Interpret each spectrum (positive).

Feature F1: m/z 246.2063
85.065 (18, C5H9O+), 106.086 (171, C4H12NO2+), 146.117 (344, C7H16NO2+), 183.912 (62), 201.922 (30), 203.938 (15), 213.920 (15), 217.955 (27), 227.940 (16), 246.206 (999, precursor)
Annotation?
C13H28NO3+; most likely C13H27NO3 as [M+H]+. No structure assigned. (p = 0.99). Retention 3.3 min.
Chance of each structure for C13H27NO3 [M+H]+: CC(C)(O)CON1C(C)(C)CC(O)CC1(C)C, p=0.18 | CC1(C)CC(O)CC(C)(C)N1CCOCCO (in silico), p=0.11 | CC1(C)CC(O)CC(C)(C)N1C(C)(O)CCO, p=0.05 | not listed, p=0.66

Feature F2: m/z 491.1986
72.080 (215, C4H10N+), 84.044 (189, C4H6NO+), 102.055 (446, C4H8NO2+), 134.045 (325, C4H8NO4+), 183.113 (545, C9H15N2O2+), 201.123 (658, C9H17N2O3+), 211.109 (256, C13H13N3+•), 229.119 (249, C10H17N2O4+), 245.076 (999, C9H13N2O6+), 263.086 (367)
What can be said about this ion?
C19H31N4O11+; most likely C19H30N4O11 as [M+H]+. No structure assigned. (p = 1.00). Retention 2.9 min.
Chance of each structure for C19H30N4O11 [M+H]+: CC(C)C(NC(=O)C(N)CCC(=O)O)C(=O)NC(CCC(=O)O)C(=O)NC(CC(=O)O)C(=O)O (in silico), p=0.18 | not listed, p=0.82

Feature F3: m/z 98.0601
51.948 (50), 53.928 (45), 55.054 (65, C4H7+ (loss of HNCO)), 62.031 (54), 70.029 (82, C3H4NO+ (loss of C2H4)), 70.065 (225, C4H8N+ (loss of CO)), 71.049 (224, C4H7O+ (loss of HCN)), 71.060 (79), 98.060 (999, precursor)
Best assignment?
The ion is C5H8NO+. (p = 1.00). Retention 3.1 min.
Chance of each structure for C5H7NO [M+H]+: 4,5-dimethyloxazole, Cc1ncoc1C, p=0.13 | not listed, p=0.87

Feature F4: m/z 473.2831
70.065 (70, C4H8N+), 72.081 (99, C4H10N+), 112.087 (78, C5H10N3+), 147.076 (67, C5H11N2O3+), 175.118 (98, C6H15N4O2+), 286.150 (94, C11H20N5O4+), 327.214 (67, C14H27N6O3+), 345.223 (174, C14H29N6O4+), 456.258 (61), 473.283 (999, precursor)
Annotation?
C19H37N8O6+; most likely C19H36N8O6 as [M+H]+. No structure assigned. Class: Polypeptides. (p = 0.99). Retention 2.1 min.
Chance of each structure for C19H36N8O6 [M+H]+: CC(NC(=O)C(N)C(C)C)C(=O)NC(CCCNC(=N)N)C(=O)NC(CCC(N)=O)C(=O)O (in silico), p=0.11 | not listed, p=0.89

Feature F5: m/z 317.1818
86.096 (384, C5H12N+), 90.055 (35), 141.102 (155, C7H13N2O+), 155.117 (175, C8H15N2O+), 166.085 (53), 183.114 (166), 200.139 (999, C9H18N3O2+), 228.134 (198, C10H18N3O3+ (loss of C3H7NO2)), 274.908 (43), 283.128 (75)
Best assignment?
C13H25N4O5+; most likely C13H24N4O5 as [M+H]+. No structure assigned. (p = 0.96). Retention 3.8 min.

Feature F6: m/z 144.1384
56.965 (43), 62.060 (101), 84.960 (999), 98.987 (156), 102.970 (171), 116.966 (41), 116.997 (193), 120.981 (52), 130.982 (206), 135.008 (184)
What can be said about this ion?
Unassigned. Retention 3.3 min.

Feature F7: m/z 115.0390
55.018 (692, C3H3O+ (loss of C2H4O2)), 69.070 (35), 70.065 (47), 87.044 (999, C4H7O2+ (loss of CO)), 88.075 (60), 97.064 (38), 115.038 (524, precursor)
What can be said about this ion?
The ion is C5H7O3+. (p = 1.00). Retention 3.9 min.
Chance of each structure for C5H8O4 [M+H-H2O]+: Glutaric acid, O=C(O)CCCC(=O)O, p=0.18 | 4-Methoxy-4-oxobutanoic acid, COC(=O)CCC(=O)O, p=0.05 | not listed, p=0.77

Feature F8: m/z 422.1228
76.021 (155, C2H6NS+), 97.028 (148, C5H5O2+), 130.049 (155), 162.022 (268, C5H8NO3S+), 172.042 (381, C7H10NO2S+), 179.047 (154), 257.058 (195), 275.069 (999, C10H15N2O5S+), 293.081 (145, C10H17N2O6S+), 347.087 (158)
Which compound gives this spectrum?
C15H24N3O9S+; most likely C15H23N3O9S as [M+H]+. No structure assigned. (p = 0.97). Retention 2.9 min.

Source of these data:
Source: Mus musculus
Acquired on: Q Exactive HF
Material: pancreatic islets
Data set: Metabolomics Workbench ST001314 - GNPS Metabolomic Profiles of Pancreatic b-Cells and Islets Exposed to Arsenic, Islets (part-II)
